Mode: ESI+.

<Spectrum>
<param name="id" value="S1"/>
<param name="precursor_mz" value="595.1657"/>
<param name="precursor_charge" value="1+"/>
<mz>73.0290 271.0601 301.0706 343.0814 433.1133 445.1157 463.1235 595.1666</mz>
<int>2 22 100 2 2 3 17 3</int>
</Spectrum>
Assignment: The ion is C27H31O15+. Observed at 4.5 min.
Fragment ions: 595.1666: precursor | 463.1235: C22H23O11+ | 301.0706: C16H13O6+ | 271.0601: C15H11O5+

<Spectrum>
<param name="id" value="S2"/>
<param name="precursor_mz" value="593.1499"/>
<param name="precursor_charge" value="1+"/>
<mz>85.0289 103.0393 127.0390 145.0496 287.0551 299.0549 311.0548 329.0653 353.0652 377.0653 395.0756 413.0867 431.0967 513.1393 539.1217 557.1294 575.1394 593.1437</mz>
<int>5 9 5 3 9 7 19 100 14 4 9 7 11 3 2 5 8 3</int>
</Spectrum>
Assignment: The ion is C27H29O15+. Likely class: Flavonoids. Observed at 4.5 min.
Fragment ions: 593.1437: precursor | 575.1394: C27H27O14+ (loss of H2O) | 557.1294: C27H25O13+ (loss of 2 H2O) | 431.0967: C21H19O10+ | 413.0867: C21H17O9+ | 395.0756: C21H15O8+ | 353.0652: C19H13O7+ | 329.0653: C17H13O7+ | 311.0548: C17H11O6+ | 299.0549: C16H11O6+ | 287.0551: C15H11O6+ | 127.0390: C6H7O3+ | 103.0393: C4H7O3+ | 85.0289: C4H5O2+

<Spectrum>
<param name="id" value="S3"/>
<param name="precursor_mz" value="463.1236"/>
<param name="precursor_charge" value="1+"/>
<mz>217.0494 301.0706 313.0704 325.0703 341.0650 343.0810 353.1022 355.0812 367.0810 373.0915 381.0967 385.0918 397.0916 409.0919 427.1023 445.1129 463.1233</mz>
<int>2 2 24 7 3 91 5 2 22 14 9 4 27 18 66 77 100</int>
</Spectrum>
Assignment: The ion is C22H23O11+. Likely class: Flavonoids. Observed at 4.6 min.
Fragment ions: 463.1233: precursor | 445.1129: C22H21O10+ (loss of H2O) | 427.1023: C22H19O9+ (loss of 2 H2O) | 409.0919: C22H17O8+ (loss of 3 H2O) | 397.0916: C21H17O8+ (loss of CH6O3) | 381.0967: C21H17O7+ (loss of CH6O4) | 373.0915: C19H17O8+ (loss of C3H6O3) | 367.0810: C20H15O7+ (loss of C2H8O4) | 353.1022: C20H17O6+ | 343.0810: C18H15O7+ | 325.0703: C18H13O6+ | 313.0704: C17H13O6+

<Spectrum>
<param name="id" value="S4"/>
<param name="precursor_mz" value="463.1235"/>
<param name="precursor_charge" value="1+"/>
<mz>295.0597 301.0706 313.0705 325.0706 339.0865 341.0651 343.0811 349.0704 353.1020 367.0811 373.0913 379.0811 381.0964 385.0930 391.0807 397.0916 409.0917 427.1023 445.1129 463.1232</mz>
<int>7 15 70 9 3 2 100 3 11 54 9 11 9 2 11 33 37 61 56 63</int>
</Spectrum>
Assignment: The ion is C22H23O11+. Likely class: Flavonoids. Observed at 4.5 min.
Fragment ions: 463.1232: precursor | 445.1129: C22H21O10+ (loss of H2O) | 427.1023: C22H19O9+ (loss of 2 H2O) | 409.0917: C22H17O8+ (loss of 3 H2O) | 397.0916: C21H17O8+ (loss of CH6O3) | 391.0807: C22H15O7+ (loss of H8O4) | 381.0964: C21H17O7+ (loss of CH6O4) | 379.0811: C21H15O7+ (loss of CH8O4) | 373.0913: C19H17O8+ (loss of C3H6O3) | 367.0811: C20H15O7+ (loss of C2H8O4) | 353.1020: C20H17O6+ | 343.0811: C18H15O7+ | 325.0706: C18H13O6+ | 313.0705: C17H13O6+ | 301.0706: C16H13O6+ | 295.0597: C17H11O5+

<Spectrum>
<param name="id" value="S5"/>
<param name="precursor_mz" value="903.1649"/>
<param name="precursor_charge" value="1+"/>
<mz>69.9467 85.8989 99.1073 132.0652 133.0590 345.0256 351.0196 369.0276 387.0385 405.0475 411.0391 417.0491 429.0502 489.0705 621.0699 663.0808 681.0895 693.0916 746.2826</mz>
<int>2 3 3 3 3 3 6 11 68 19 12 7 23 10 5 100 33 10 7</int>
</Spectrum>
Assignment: Unknown. Observed at 4.5 min.

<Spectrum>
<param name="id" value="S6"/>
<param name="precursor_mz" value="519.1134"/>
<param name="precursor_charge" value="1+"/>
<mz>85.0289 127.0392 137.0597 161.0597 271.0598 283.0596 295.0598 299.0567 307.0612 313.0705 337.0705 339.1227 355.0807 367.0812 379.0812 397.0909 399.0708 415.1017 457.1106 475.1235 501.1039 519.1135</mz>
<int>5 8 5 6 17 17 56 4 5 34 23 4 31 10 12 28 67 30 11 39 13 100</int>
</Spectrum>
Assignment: Likely formula C24H22O13 ([M+H]+, ion C24H23O13+). Observed at 4.5 min.
Fragment ions: 519.1135: precursor | 501.1039: C24H21O12+ (loss of H2O) | 475.1235: C23H23O11+ (loss of CO2) | 415.1017: C21H19O9+ | 399.0708: C20H15O9+ | 397.0909: C21H17O8+ | 379.0812: C21H15O7+ | 367.0812: C20H15O7+ | 355.0807: C19H15O7+ | 339.1227: C20H19O5+ | 337.0705: C19H13O6+ | 313.0705: C17H13O6+ | 307.0612: C18H11O5+ | 295.0598: C17H11O5+ | 283.0596: C16H11O5+ | 271.0598: C15H11O5+ | 161.0597: C10H9O2+ | 137.0597: C8H9O2+ | 127.0392: C6H7O3+ | 85.0289: C4H5O2+
Structure candidates for C24H22O13 [M+H]+, most likely first: O=C(O)CC(=O)OC1C(c2c(O)cc(O)c3c(=O)cc(-c4ccc(O)cc4)oc23)OC(CO)C(O)C1O (in silico), p=0.14 | not listed, p=0.86

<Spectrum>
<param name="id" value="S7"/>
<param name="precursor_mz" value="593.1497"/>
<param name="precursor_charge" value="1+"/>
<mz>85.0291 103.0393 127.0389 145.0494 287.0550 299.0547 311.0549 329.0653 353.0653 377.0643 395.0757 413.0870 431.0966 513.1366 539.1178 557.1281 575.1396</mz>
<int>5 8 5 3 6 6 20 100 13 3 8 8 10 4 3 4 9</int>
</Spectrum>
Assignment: Likely formula C27H28O15 ([M+H]+, ion C27H29O15+). Likely class: Flavonoids. Observed at 4.4 min.
Fragment ions: 575.1396: C27H27O14+ (loss of H2O) | 557.1281: C27H25O13+ (loss of 2 H2O) | 431.0966: C21H19O10+ | 413.0870: C21H17O9+ | 395.0757: C21H15O8+ | 353.0653: C19H13O7+ | 329.0653: C17H13O7+ | 311.0549: C17H11O6+ | 299.0547: C16H11O6+ | 287.0550: C15H11O6+ | 127.0389: C6H7O3+ | 103.0393: C4H7O3+ | 85.0291: C4H5O2+
Structure candidates for C27H28O15 [M+H]+, most likely first: CC(O)(CC(=O)O)CC(=O)OCC1OC(c2c(O)cc3oc(-c4ccc(O)c(O)c4)cc(=O)c3c2O)C(O)C(O)C1O, p=0.49 | not listed, p=0.51

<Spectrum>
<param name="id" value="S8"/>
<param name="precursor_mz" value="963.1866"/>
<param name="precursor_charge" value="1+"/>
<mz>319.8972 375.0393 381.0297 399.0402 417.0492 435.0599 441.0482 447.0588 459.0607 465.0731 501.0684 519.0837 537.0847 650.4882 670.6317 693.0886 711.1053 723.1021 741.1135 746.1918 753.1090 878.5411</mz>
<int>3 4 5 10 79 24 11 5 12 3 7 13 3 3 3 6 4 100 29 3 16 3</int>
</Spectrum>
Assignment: No confident match or formula. Observed at 4.6 min.

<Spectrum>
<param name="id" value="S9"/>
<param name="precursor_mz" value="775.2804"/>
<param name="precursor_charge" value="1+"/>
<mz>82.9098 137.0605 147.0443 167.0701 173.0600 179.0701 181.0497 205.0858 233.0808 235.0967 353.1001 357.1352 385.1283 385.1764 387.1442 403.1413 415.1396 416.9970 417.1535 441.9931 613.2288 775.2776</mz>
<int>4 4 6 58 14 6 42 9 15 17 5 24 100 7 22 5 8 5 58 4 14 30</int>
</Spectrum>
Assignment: The ion is C38H47O17+. Likely class: Lignan glycosides. Observed at 4.6 min.
Fragment ions: 775.2776: precursor | 613.2288: C32H37O12+ | 417.1535: C22H25O8+ | 415.1396: C22H23O8+ | 387.1442: C21H23O7+ | 385.1283: C21H21O7+ | 235.0967: C13H15O4+ | 233.0808: C13H13O4+ | 205.0858: C12H13O3+ | 181.0497: C9H9O4+ | 179.0701: C10H11O3+ | 173.0600: C11H9O2+ | 167.0701: C9H11O3+ | 147.0443: C9H7O2+

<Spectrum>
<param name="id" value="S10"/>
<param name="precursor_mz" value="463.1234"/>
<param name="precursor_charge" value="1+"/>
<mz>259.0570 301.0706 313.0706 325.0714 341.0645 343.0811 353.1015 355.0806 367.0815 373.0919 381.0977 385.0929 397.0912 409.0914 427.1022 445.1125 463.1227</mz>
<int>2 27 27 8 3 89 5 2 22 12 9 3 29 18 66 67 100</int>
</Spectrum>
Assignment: The ion is C22H23O11+. Likely class: Flavonoids. Observed at 4.5 min.
Fragment ions: 463.1227: precursor | 445.1125: C22H21O10+ (loss of H2O) | 427.1022: C22H19O9+ (loss of 2 H2O) | 409.0914: C22H17O8+ (loss of 3 H2O) | 397.0912: C21H17O8+ (loss of CH6O3) | 381.0977: C21H17O7+ (loss of CH6O4) | 373.0919: C19H17O8+ (loss of C3H6O3) | 367.0815: C20H15O7+ (loss of C2H8O4) | 353.1015: C20H17O6+ | 343.0811: C18H15O7+ | 325.0714: C18H13O6+ | 313.0706: C17H13O6+ | 301.0706: C16H13O6+

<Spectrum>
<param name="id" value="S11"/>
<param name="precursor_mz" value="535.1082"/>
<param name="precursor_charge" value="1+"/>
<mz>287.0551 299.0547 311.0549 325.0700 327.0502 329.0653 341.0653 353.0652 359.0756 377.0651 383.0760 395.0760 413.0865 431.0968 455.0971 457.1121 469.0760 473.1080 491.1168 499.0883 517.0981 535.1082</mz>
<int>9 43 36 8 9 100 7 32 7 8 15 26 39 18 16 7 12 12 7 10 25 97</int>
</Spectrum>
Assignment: The ion is C24H23O14+. Observed at 4.5 min.
Fragment ions: 535.1082: precursor | 517.0981: C24H21O13+ (loss of H2O) | 499.0883: C24H19O12+ (loss of 2 H2O) | 491.1168: C23H23O12+ (loss of CO2) | 473.1080: C23H21O11+ (loss of CH2O3) | 469.0760: C23H17O11+ (loss of CH6O3) | 457.1121: C23H21O10+ (loss of CH2O4) | 455.0971: C23H19O10+ (loss of CH4O4) | 431.0968: C21H19O10+ | 413.0865: C21H17O9+ | 395.0760: C21H15O8+ | 383.0760: C20H15O8+ | 377.0651: C21H13O7+ | 359.0756: C18H15O8+ | 353.0652: C19H13O7+ | 341.0653: C18H13O7+ | 329.0653: C17H13O7+ | 327.0502: C17H11O7+ | 325.0700: C18H13O6+ | 311.0549: C17H11O6+ | 299.0547: C16H11O6+ | 287.0551: C15H11O6+

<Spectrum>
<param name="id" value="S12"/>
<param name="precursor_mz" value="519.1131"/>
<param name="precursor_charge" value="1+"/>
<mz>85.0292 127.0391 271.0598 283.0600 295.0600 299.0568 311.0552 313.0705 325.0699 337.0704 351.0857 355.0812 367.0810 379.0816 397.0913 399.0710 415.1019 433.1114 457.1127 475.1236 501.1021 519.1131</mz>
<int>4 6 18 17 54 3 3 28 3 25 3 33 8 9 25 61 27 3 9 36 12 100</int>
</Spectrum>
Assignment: Likely formula C24H22O13 ([M+H]+, ion C24H23O13+). Observed at 4.6 min.
Fragment ions: 519.1131: precursor | 501.1021: C24H21O12+ (loss of H2O) | 475.1236: C23H23O11+ (loss of CO2) | 457.1127: C23H21O10+ (loss of CH2O3) | 433.1114: C21H21O10+ (loss of C3H2O3) | 415.1019: C21H19O9+ | 399.0710: C20H15O9+ | 397.0913: C21H17O8+ | 379.0816: C21H15O7+ | 367.0810: C20H15O7+ | 355.0812: C19H15O7+ | 351.0857: C20H15O6+ | 337.0704: C19H13O6+ | 325.0699: C18H13O6+ | 313.0705: C17H13O6+ | 311.0552: C17H11O6+ | 295.0600: C17H11O5+ | 283.0600: C16H11O5+ | 271.0598: C15H11O5+ | 127.0391: C6H7O3+ | 85.0292: C4H5O2+
Structure candidates for C24H22O13 [M+H]+, most likely first: O=C(O)CC(=O)OC1C(c2c(O)cc(O)c3c(=O)cc(-c4ccc(O)cc4)oc23)OC(CO)C(O)C1O (in silico), p=0.14 | not listed, p=0.86

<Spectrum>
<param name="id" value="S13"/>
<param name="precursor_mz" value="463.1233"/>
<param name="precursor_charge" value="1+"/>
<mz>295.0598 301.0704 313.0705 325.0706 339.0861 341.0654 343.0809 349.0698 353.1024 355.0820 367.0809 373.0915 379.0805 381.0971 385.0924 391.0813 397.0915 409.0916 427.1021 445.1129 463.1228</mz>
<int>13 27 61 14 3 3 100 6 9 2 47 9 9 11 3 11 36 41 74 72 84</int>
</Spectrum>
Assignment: The ion is C22H23O11+. Likely class: Flavonoids. Observed at 4.5 min.
Fragment ions: 463.1228: precursor | 445.1129: C22H21O10+ (loss of H2O) | 427.1021: C22H19O9+ (loss of 2 H2O) | 409.0916: C22H17O8+ (loss of 3 H2O) | 397.0915: C21H17O8+ (loss of CH6O3) | 391.0813: C22H15O7+ (loss of H8O4) | 381.0971: C21H17O7+ (loss of CH6O4) | 379.0805: C21H15O7+ (loss of CH8O4) | 373.0915: C19H17O8+ (loss of C3H6O3) | 367.0809: C20H15O7+ (loss of C2H8O4) | 353.1024: C20H17O6+ | 349.0698: C20H13O6+ | 343.0809: C18H15O7+ | 325.0706: C18H13O6+ | 313.0705: C17H13O6+ | 301.0704: C16H13O6+ | 295.0598: C17H11O5+

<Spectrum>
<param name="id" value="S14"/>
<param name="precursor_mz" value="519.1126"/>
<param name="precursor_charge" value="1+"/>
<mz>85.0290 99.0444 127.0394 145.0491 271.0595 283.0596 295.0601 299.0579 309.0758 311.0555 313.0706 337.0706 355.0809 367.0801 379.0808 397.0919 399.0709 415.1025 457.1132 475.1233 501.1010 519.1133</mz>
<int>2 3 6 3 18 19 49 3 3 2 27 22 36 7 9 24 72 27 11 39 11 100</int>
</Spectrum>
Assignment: Likely formula C24H22O13 ([M+H]+, ion C24H23O13+). Observed at 4.6 min.
Fragment ions: 519.1133: precursor | 501.1010: C24H21O12+ (loss of H2O) | 475.1233: C23H23O11+ (loss of CO2) | 457.1132: C23H21O10+ (loss of CH2O3) | 415.1025: C21H19O9+ | 399.0709: C20H15O9+ | 397.0919: C21H17O8+ | 379.0808: C21H15O7+ | 367.0801: C20H15O7+ | 355.0809: C19H15O7+ | 337.0706: C19H13O6+ | 313.0706: C17H13O6+ | 309.0758: C18H13O5+ | 295.0601: C17H11O5+ | 283.0596: C16H11O5+ | 271.0595: C15H11O5+ | 127.0394: C6H7O3+
Structure candidates for C24H22O13 [M+H]+, most likely first: O=C(O)CC(=O)OC1C(c2c(O)cc(O)c3c(=O)cc(-c4ccc(O)cc4)oc23)OC(CO)C(O)C1O (in silico), p=0.14 | not listed, p=0.86

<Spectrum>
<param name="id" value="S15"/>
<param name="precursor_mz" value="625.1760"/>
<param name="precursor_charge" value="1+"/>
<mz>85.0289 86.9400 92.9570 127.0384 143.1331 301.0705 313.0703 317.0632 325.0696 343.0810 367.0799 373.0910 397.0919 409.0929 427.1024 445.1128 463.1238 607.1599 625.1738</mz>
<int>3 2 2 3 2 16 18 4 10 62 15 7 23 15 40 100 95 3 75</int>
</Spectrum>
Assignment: The ion is C28H33O16+. Observed at 4.5 min.
Fragment ions: 625.1738: precursor | 463.1238: C22H23O11+ | 445.1128: C22H21O10+ | 427.1024: C22H19O9+ | 397.0919: C21H17O8+ | 373.0910: C19H17O8+ | 367.0799: C20H15O7+ | 343.0810: C18H15O7+ | 325.0696: C18H13O6+ | 313.0703: C17H13O6+ | 301.0705: C16H13O6+

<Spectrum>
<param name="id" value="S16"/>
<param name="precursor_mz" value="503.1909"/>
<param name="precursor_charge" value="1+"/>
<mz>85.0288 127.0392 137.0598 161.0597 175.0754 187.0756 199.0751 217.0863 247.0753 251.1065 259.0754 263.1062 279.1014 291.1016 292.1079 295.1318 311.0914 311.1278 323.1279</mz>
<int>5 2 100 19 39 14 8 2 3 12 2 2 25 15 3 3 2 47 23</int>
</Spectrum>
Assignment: The ion is C26H31O10+. Observed at 4.4 min.
Fragment ions: 323.1279: C20H19O4+ | 311.1278: C19H19O4+ | 291.1016: C19H15O3+ | 279.1014: C18H15O3+ | 251.1065: C17H15O2+ | 199.0751: C13H11O2+ | 187.0756: C12H11O2+ | 175.0754: C11H11O2+ | 161.0597: C10H9O2+ | 137.0598: C8H9O2+ | 85.0288: C4H5O2+

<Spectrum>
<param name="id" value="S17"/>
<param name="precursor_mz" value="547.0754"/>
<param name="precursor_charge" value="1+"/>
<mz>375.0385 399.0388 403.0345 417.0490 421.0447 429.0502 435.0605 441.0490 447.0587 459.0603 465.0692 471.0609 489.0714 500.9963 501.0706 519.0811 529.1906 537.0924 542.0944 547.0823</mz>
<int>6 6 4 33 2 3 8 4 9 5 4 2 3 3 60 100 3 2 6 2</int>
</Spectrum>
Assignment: Precursor ion composition C21H23O15S+; no structure assigned. Observed at 4.6 min.
Fragment ions: 519.0811: C20H23O14S+ (loss of CO) | 501.0706: C20H21O13S+ (loss of CH2O2) | 459.0603: C18H19O12S+ (loss of C3H4O3) | 447.0587: C17H19O12S+ | 435.0605: C16H19O12S+ | 417.0490: C16H17O11S+ | 403.0345: C15H15O11S+ | 375.0385: C14H15O10S+

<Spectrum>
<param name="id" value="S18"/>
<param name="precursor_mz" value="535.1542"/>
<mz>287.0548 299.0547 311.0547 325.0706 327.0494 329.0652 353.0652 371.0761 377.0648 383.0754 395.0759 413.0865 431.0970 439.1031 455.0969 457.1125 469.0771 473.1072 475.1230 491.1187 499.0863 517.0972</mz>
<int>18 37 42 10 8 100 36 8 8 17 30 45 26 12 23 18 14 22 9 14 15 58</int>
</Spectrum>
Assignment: Not annotated. Observed at 4.5 min.

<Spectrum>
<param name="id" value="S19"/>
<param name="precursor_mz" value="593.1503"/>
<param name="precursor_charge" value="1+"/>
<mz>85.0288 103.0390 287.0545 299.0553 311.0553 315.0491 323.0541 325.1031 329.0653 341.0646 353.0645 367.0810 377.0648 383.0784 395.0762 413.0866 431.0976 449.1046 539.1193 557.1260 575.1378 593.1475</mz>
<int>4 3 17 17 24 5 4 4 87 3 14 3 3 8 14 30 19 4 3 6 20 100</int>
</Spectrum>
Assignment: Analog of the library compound (O=c1cc(-c2ccc(O)c(O)c2)oc2c(C3OC(CO)C(O)C(O)C3OC3OC(CO)C(O)C(O)C3O)c(O)cc(O)c12); mass difference -18.0106, -H2O. Ion formula C27H29O15+. The scaffold is a hypothesis. Observed at 4.5 min.
Fragment ions: 593.1475: precursor | 431.0976: C21H19O10+ | 413.0866: C21H17O9+ | 395.0762: C21H15O8+ | 367.0810: C20H15O7+ | 353.0645: C19H13O7+ | 341.0646: C18H13O7+ | 329.0653: C17H13O7+ | 323.0541: C18H11O6+ | 311.0553: C17H11O6+ | 299.0553: C16H11O6+ | 287.0545: C15H11O6+ | 85.0288: C4H5O2+

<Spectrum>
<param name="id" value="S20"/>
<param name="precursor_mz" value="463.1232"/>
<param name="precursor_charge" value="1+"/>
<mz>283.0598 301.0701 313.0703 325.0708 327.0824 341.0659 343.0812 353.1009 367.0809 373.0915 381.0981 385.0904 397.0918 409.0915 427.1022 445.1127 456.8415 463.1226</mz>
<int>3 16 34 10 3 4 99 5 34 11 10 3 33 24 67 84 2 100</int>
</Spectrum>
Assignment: The ion is C22H23O11+. Likely class: Flavonoids. Observed at 4.4 min.
Fragment ions: 463.1226: precursor | 445.1127: C22H21O10+ (loss of H2O) | 427.1022: C22H19O9+ (loss of 2 H2O) | 409.0915: C22H17O8+ (loss of 3 H2O) | 397.0918: C21H17O8+ (loss of CH6O3) | 381.0981: C21H17O7+ (loss of CH6O4) | 373.0915: C19H17O8+ (loss of C3H6O3) | 367.0809: C20H15O7+ (loss of C2H8O4) | 353.1009: C20H17O6+ | 343.0812: C18H15O7+ | 325.0708: C18H13O6+ | 313.0703: C17H13O6+ | 301.0701: C16H13O6+

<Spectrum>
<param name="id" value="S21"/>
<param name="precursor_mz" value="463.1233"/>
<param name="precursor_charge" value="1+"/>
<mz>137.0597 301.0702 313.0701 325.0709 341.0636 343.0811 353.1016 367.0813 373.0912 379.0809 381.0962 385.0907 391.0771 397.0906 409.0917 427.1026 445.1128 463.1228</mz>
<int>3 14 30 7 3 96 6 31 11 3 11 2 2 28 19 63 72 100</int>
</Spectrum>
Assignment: The ion is C22H23O11+. Likely class: Flavonoids. Observed at 4.5 min.
Fragment ions: 463.1228: precursor | 445.1128: C22H21O10+ (loss of H2O) | 427.1026: C22H19O9+ (loss of 2 H2O) | 409.0917: C22H17O8+ (loss of 3 H2O) | 397.0906: C21H17O8+ (loss of CH6O3) | 381.0962: C21H17O7+ (loss of CH6O4) | 373.0912: C19H17O8+ (loss of C3H6O3) | 367.0813: C20H15O7+ (loss of C2H8O4) | 353.1016: C20H17O6+ | 343.0811: C18H15O7+ | 325.0709: C18H13O6+ | 313.0701: C17H13O6+ | 301.0702: C16H13O6+

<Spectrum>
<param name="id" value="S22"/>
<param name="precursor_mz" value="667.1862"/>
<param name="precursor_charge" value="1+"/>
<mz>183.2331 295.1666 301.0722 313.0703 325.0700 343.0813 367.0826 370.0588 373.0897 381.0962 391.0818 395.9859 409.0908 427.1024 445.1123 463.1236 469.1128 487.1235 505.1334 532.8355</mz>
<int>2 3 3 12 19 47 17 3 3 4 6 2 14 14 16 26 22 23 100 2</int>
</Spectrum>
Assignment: Likely formula C30H34O17 ([M+H]+, ion C30H35O17+). Likely class: Flavonoids. Observed at 4.5 min.
Fragment ions: 505.1334: C24H25O12+ | 487.1235: C24H23O11+ | 469.1128: C24H21O10+ | 463.1236: C22H23O11+ | 445.1123: C22H21O10+ | 427.1024: C22H19O9+ | 409.0908: C22H17O8+ | 367.0826: C20H15O7+ | 343.0813: C18H15O7+ | 325.0700: C18H13O6+ | 313.0703: C17H13O6+

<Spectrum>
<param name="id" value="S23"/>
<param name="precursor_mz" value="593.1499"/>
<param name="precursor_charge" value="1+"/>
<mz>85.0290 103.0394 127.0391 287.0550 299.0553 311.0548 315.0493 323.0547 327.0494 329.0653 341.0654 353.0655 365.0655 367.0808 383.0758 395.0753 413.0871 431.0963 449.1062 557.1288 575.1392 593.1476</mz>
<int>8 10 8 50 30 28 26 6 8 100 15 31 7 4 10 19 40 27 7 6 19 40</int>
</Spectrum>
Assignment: The ion is C27H29O15+. Likely class: Flavonoids. Observed at 4.5 min.
Fragment ions: 593.1476: precursor | 575.1392: C27H27O14+ (loss of H2O) | 557.1288: C27H25O13+ (loss of 2 H2O) | 449.1062: C21H21O11+ | 431.0963: C21H19O10+ | 413.0871: C21H17O9+ | 395.0753: C21H15O8+ | 383.0758: C20H15O8+ | 367.0808: C20H15O7+ | 365.0655: C20H13O7+ | 353.0655: C19H13O7+ | 341.0654: C18H13O7+ | 329.0653: C17H13O7+ | 327.0494: C17H11O7+ | 323.0547: C18H11O6+ | 315.0493: C16H11O7+ | 311.0548: C17H11O6+ | 299.0553: C16H11O6+ | 287.0550: C15H11O6+ | 127.0391: C6H7O3+ | 103.0394: C4H7O3+ | 85.0290: C4H5O2+

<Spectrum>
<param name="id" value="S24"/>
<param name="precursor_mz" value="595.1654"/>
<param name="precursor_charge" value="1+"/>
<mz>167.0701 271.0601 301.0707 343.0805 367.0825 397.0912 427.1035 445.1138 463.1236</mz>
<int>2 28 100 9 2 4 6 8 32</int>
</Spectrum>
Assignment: The ion is C27H31O15+. Likely class: Flavonoids. Observed at 4.6 min.
Fragment ions: 463.1236: C22H23O11+ | 445.1138: C22H21O10+ | 427.1035: C22H19O9+ | 343.0805: C18H15O7+ | 301.0707: C16H13O6+ | 271.0601: C15H11O5+

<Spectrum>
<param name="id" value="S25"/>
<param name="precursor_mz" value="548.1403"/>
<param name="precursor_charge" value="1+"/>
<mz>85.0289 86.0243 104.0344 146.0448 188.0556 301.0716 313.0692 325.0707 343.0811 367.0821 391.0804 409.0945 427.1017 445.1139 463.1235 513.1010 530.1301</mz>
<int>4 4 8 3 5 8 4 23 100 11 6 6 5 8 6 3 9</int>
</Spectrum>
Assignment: The ion is C25H26NO13+. Likely class: Flavonoids. Observed at 4.5 min.
Fragment ions: 530.1301: C25H24NO12+ (loss of H2O) | 463.1235: C22H23O11+ (loss of C3H3NO2) | 445.1139: C22H21O10+ | 427.1017: C22H19O9+ | 391.0804: C22H15O7+ | 367.0821: C20H15O7+ | 343.0811: C18H15O7+ | 325.0707: C18H13O6+ | 313.0692: C17H13O6+ | 301.0716: C16H13O6+ | 188.0556: C7H10NO5+ | 104.0344: C3H6NO3+

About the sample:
Source: Cytisus scoparius
Acquired on: Orbitrap Fusion
Study design: Survey of n-butanol extracts of many plant species and tissues (leaf, stem, flower) collected from a botanical garden, analysed by LC-MS/MS for plant peptides and metabolites. Each species and tissue is mostly a single extract, so the design does not support matched comparisons.
Setting: botanical garden, adult live plants
Study: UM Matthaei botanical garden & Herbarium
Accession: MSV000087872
